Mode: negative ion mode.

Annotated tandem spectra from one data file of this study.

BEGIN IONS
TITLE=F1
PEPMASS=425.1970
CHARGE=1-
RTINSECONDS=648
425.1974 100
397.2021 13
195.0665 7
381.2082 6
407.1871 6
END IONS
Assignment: C25H29O6-; most likely C25H30O6 as [M-H]-. No structure assigned. Confidence 0.98.
Peak assignments: 195.0665 = C10H11O4-; 381.2082 = C24H29O4-; 397.2021 = C24H29O5-; 407.1871 = C25H27O5-; 425.1974 = C25H29O6- precursor
Ranked candidates for C25H30O6 [M-H]-: 7% andilesin D, CC12CC34CCC5C(C)(C)OC(=O)C=CC5(C)C3CC(C)(C1=O)C41COC(=O)C1C2=O; 4% Emeridone D, CC12C=C3C(=O)OCC34C(C)(C1=O)C1OC3CC(=O)C(C)(C)C5CCC4(C2)C1(O)C35C; 3% chrodrimanin T, CC1OC(=O)c2c(O)cc3c(c2C1O)CC1C(C)(CCC2C(C)(C)C(=O)C=CC12C)O3; 86% not listed

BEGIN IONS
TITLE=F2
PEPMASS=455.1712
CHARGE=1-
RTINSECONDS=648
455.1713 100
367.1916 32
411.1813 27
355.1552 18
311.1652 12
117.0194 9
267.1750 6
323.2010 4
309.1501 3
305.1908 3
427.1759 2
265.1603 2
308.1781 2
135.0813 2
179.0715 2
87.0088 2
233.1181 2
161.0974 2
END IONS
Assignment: Ion formula C25H27O8-; adduct and structure open. Class: Furopyrans. Confidence 1.00.
Peak assignments: 87.0088 = C3H3O3-; 117.0194 = C4H5O4-; 135.0813 = C9H11O-; 161.0974 = C11H13O-; 179.0715 = C10H11O3-; 233.1181 = C14H17O3-; 265.1603 = C19H21O-; 267.1750 = C19H23O-; 305.1908 = C22H25O-; 309.1501 = C20H21O3-; 311.1652 = C20H23O3-; 323.2010 = C22H27O2-; 355.1552 = C21H23O5-; 367.1916 = C23H27O4-; 411.1813 = C24H27O6-; 427.1759 = C24H27O7-; 455.1713 = C25H27O8- precursor

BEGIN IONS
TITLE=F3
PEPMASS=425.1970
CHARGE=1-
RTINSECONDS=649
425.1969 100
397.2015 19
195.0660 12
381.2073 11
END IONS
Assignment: C25H29O6-; most likely C25H30O6 as [M-H]-. No structure assigned. Confidence 0.92.
Peak assignments: 195.0660 = C10H11O4-; 381.2073 = C24H29O4-; 397.2015 = C24H29O5-; 425.1969 = C25H29O6- precursor

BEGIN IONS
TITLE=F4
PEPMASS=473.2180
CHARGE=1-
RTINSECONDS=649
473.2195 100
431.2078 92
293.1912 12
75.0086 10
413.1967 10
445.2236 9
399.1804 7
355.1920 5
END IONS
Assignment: Ion formula C26H33O8-; adduct and structure open. Confidence 1.00.
Peak assignments: 75.0086 = C2H3O3-; 293.1912 = C21H25O-; 355.1920 = C22H27O4-; 399.1804 = C23H27O6-; 413.1967 = C24H29O6-; 431.2078 = C24H31O7-; 445.2236 = C25H33O7-; 473.2195 = C26H33O8- precursor

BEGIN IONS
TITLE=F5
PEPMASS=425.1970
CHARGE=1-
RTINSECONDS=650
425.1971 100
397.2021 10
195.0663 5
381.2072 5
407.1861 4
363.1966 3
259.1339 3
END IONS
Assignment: Ion formula C25H29O6-; adduct and structure open. Confidence 1.00.
Peak assignments: 195.0663 = C10H11O4-; 259.1339 = C16H19O3-; 363.1966 = C24H27O3-; 381.2072 = C24H29O4-; 397.2021 = C24H29O5-; 407.1861 = C25H27O5-; 425.1971 = C25H29O6- precursor

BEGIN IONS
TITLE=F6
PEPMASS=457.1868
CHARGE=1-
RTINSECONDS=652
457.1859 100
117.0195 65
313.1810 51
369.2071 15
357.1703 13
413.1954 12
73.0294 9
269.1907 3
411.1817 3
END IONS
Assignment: Ion formula C25H29O8-; adduct and structure open. Confidence 0.98.
Peak assignments: 73.0294 = C3H5O2-; 117.0195 = C4H5O4-; 269.1907 = C19H25O-; 313.1810 = C20H25O3-; 357.1703 = C21H25O5-; 369.2071 = C23H29O4-; 411.1817 = C24H27O6-; 457.1859 = C25H29O8- precursor

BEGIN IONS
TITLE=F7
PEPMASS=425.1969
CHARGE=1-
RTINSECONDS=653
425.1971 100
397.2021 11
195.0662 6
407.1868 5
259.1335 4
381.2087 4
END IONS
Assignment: Ion formula C25H29O6-; adduct and structure open. Confidence 1.00.
Peak assignments: 195.0662 = C10H11O4-; 259.1335 = C16H19O3-; 397.2021 = C24H29O5-; 407.1868 = C25H27O5-; 425.1971 = C25H29O6- precursor

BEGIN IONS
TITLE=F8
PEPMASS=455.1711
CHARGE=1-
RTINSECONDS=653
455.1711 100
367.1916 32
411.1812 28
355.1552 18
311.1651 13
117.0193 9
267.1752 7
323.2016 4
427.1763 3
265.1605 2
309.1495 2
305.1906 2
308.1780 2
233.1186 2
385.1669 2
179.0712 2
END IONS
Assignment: Ion formula C25H27O8-; adduct and structure open. Class: Furopyrans. Confidence 1.00.
Peak assignments: 117.0193 = C4H5O4-; 179.0712 = C10H11O3-; 233.1186 = C14H17O3-; 265.1605 = C19H21O-; 267.1752 = C19H23O-; 305.1906 = C22H25O-; 309.1495 = C20H21O3-; 311.1651 = C20H23O3-; 323.2016 = C22H27O2-; 355.1552 = C21H23O5-; 367.1916 = C23H27O4-; 385.1669 = C22H25O6-; 411.1812 = C24H27O6-; 427.1763 = C24H27O7-; 455.1711 = C25H27O8- precursor

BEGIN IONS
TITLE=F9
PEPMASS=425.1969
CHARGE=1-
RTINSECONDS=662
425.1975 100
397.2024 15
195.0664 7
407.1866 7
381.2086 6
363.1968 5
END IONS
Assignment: C25H29O6-; most likely C25H30O6 as [M-H]-. No structure assigned. Confidence 0.98.
Peak assignments: 195.0664 = C10H11O4-; 363.1968 = C24H27O3-; 397.2024 = C24H29O5-; 407.1866 = C25H27O5-; 425.1975 = C25H29O6- precursor
